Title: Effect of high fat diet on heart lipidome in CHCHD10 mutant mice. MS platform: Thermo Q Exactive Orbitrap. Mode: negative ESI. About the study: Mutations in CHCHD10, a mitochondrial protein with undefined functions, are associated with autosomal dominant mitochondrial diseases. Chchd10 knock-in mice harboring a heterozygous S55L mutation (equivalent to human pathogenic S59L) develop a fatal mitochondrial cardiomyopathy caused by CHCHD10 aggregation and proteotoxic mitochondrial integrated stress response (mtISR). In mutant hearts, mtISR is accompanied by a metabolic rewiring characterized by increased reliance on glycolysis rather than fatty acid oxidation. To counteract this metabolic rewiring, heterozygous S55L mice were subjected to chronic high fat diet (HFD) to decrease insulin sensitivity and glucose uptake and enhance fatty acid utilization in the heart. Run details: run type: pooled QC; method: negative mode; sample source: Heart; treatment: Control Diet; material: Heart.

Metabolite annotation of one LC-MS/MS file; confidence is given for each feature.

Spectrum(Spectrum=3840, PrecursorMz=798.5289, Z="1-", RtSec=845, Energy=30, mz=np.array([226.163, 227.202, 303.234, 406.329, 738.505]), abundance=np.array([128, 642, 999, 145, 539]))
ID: [M+HCOO]- of PC 14:0_20:4, C42H76NO8P (rule-based lipid annotation). Double-bond positions are not determined.
Peaks:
m/z 227.202 C14H27O2-

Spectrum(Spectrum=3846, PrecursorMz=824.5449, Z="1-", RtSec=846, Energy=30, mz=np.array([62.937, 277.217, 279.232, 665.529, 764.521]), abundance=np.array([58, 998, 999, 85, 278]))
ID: PC 18:2_18:3, C44H78NO8P, [M+HCOO]-; phosphatidylcholine by its class-specific fragments. Chain lengths come from the fragments; sn-positions and double-bond positions are open.
Peaks:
m/z 665.529 C40H74O5P-
m/z 279.232 C18H31O2-
m/z 277.217 C18H29O2-

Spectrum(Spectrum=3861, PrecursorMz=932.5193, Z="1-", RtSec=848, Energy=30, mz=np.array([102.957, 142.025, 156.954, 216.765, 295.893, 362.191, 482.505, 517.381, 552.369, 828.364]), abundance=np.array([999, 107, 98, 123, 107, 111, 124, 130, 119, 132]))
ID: Not annotated.

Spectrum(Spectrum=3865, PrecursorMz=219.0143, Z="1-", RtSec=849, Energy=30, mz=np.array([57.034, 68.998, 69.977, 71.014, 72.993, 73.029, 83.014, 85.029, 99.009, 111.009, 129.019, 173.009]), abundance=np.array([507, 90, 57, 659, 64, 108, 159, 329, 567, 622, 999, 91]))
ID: The ion is C7H7O8-. Estimated probability 0.99.
Peaks:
m/z 173.009 C6H5O6- (loss of CH2O2)
m/z 129.019 C5H5O4- (loss of C2H2O4)
m/z 111.009 C5H3O3-
m/z 99.009 C4H3O3-
m/z 85.029 C4H5O2-
m/z 83.014 C4H3O2-
m/z 73.029 C3H5O2-
m/z 72.993 C2HO3-
m/z 71.014 C3H3O2-
m/z 68.998 C3HO2-
m/z 57.034 C3H5O-

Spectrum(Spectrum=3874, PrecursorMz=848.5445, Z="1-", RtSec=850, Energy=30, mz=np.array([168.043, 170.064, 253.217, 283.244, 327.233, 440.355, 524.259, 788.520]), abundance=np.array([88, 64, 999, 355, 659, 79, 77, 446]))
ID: Fragments are those of a phosphatidylcholine. Mass fits PC 16:1_22:6, C46H78NO8P, as [M+HCOO]-.
Peaks:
m/z 327.233 C22H31O2-
m/z 283.244 C21H31-
m/z 253.217 C16H29O2-
m/z 168.043 C4H11NO4P-

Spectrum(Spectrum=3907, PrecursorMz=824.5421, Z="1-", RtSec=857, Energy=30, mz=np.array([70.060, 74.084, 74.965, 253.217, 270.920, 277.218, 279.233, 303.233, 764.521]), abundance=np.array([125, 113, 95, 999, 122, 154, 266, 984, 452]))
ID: Level 3: PC 16:1_20:4 | C44H78NO8P | [M+HCOO]-.
Peaks:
m/z 303.233 C20H31O2-
m/z 279.233 C18H31O2-
m/z 277.218 C18H29O2-
m/z 253.217 C16H29O2-

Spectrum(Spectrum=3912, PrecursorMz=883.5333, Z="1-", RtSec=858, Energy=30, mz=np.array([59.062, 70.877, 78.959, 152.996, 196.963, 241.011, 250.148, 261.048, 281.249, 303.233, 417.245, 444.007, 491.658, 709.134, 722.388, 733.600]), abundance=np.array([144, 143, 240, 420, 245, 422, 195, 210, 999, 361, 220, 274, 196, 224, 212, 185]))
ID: PI 18:1_20:4, C47H81O13P, [M-H]-; phosphatidylinositol by its class-specific fragments. Chain lengths come from the fragments; sn-positions and double-bond positions are open.
Peaks:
m/z 303.233 C20H31O2-
m/z 281.249 C18H33O2-
m/z 241.011 C6H10O8P-
m/z 152.996 C3H6O5P-
m/z 78.959 O3P-

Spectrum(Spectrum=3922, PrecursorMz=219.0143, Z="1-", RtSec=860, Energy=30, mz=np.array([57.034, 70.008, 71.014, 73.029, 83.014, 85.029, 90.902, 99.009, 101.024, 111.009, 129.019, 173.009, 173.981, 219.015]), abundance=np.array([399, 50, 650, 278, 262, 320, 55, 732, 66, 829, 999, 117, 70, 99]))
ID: The ion is C7H7O8-. Estimated probability 0.99.
Peaks:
m/z 219.015 C7H7O8- (precursor)
m/z 173.009 C6H5O6- (loss of CH2O2)
m/z 129.019 C5H5O4- (loss of C2H2O4)
m/z 111.009 C5H3O3-
m/z 101.024 C4H5O3-
m/z 99.009 C4H3O3-
m/z 85.029 C4H5O2-
m/z 83.014 C4H3O2-
m/z 73.029 C3H5O2-
m/z 71.014 C3H3O2-
m/z 57.034 C3H5O-

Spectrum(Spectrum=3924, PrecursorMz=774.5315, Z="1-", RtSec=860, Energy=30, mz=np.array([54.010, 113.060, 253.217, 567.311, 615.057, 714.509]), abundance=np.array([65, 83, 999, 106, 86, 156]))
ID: Fragments are those of a phosphatidylcholine. Mass fits PC 16:1_16:1, C40H76NO8P, as [M+HCOO]-.
Peaks:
m/z 714.509 C39H73NO8P- (loss of C2H4O2)
m/z 253.217 C16H29O2-
m/z 113.060 C6H9O2-

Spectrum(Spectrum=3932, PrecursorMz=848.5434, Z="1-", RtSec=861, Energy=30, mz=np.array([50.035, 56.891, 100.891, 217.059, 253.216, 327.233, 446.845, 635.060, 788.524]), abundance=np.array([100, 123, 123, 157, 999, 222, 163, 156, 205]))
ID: Fragments are those of a phosphatidylcholine. Mass fits PC 16:1_22:6, C46H78NO8P, as [M+HCOO]-. Double-bond positions are not determined.
Peaks:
m/z 788.524 C45H75NO8P- (loss of C2H4O2)
m/z 327.233 C22H31O2-
m/z 217.059 C8H11NO6-•

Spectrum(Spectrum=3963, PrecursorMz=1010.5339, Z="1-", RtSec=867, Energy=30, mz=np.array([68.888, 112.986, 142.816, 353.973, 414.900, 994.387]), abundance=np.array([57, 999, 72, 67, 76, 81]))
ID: Unknown.

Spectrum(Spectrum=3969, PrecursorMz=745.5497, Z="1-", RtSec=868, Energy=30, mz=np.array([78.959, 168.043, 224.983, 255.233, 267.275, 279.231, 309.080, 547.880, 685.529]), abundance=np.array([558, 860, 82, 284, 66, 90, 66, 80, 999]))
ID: Lipid: SM 34:2;O2 (C39H77N2O6P, [M+HCOO]-).
Peaks:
m/z 685.529 C38H74N2O6P- (loss of C2H4O2)
m/z 255.233 C16H31O2-
m/z 168.043 C4H11NO4P-
m/z 78.959 O3P-

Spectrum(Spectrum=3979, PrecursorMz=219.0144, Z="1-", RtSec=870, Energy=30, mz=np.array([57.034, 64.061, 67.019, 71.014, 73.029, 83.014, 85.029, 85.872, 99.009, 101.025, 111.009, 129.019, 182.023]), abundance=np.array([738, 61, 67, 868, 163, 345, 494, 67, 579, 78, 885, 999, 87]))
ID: The ion is C7H7O8-. Estimated probability 0.99.
Peaks:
m/z 129.019 C5H5O4- (loss of C2H2O4)
m/z 111.009 C5H3O3-
m/z 101.025 C4H5O3-
m/z 99.009 C4H3O3-
m/z 85.029 C4H5O2-
m/z 83.014 C4H3O2-
m/z 73.029 C3H5O2-
m/z 71.014 C3H3O2-
m/z 67.019 C4H3O-
m/z 57.034 C3H5O-

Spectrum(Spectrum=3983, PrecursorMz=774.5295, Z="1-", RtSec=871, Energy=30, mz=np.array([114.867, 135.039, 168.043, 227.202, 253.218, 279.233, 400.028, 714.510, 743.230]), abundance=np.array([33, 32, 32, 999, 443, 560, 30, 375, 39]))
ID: Lipid: PC 32:2 (C40H76NO8P, [M+HCOO]-). Only the total of carbons and double bonds is known.
Peaks:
m/z 714.510 C39H73NO8P- (loss of C2H4O2)
m/z 279.233 C18H31O2-
m/z 253.218 C16H29O2-
m/z 227.202 C14H27O2-

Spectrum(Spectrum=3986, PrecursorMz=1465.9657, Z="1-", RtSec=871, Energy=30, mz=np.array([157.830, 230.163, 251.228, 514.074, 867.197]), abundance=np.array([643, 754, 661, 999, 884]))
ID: No annotation.

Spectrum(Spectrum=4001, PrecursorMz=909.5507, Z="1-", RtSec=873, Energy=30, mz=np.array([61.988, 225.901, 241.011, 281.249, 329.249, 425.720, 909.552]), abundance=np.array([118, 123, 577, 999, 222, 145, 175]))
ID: PI 18:1_22:5, C49H83O13P, [M-H]-; phosphatidylinositol by its class-specific fragments.
Peaks:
m/z 909.552 C49H82O13P- (precursor)
m/z 329.249 C22H33O2-
m/z 281.249 C18H33O2-
m/z 241.011 C6H10O8P-

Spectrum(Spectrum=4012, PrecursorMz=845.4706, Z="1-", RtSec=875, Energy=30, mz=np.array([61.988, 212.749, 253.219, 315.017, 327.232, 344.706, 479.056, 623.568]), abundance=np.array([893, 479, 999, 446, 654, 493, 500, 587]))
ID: No confident match or formula.

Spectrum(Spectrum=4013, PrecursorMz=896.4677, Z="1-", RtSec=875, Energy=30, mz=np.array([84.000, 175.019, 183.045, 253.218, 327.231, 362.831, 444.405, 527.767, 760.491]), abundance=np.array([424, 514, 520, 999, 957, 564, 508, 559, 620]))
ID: No annotation.

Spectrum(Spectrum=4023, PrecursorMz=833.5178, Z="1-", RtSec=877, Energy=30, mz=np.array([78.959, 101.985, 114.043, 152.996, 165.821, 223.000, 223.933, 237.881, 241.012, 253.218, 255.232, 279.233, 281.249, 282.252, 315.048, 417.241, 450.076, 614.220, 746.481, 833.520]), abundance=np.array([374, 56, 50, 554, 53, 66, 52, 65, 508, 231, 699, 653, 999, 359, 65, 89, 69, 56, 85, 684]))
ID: Level 3: PI 34:2 | C43H79O13P | [M-H]-. Only the total of carbons and double bonds is known.
Peaks:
m/z 833.520 C43H78O13P- (precursor)
m/z 417.241 C21H38O6P-
m/z 315.048 C9H16O10P-
m/z 281.249 C18H33O2-
m/z 279.233 C18H31O2-
m/z 255.232 C16H31O2-
m/z 253.218 C16H29O2-
m/z 241.012 C6H10O8P-
m/z 223.000 C6H8O7P-
m/z 152.996 C3H6O5P-
m/z 78.959 O3P-

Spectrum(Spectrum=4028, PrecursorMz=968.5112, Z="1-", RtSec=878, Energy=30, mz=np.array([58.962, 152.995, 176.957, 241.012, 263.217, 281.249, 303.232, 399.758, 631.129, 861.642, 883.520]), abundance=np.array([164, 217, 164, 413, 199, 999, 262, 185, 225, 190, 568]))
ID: Unassigned.
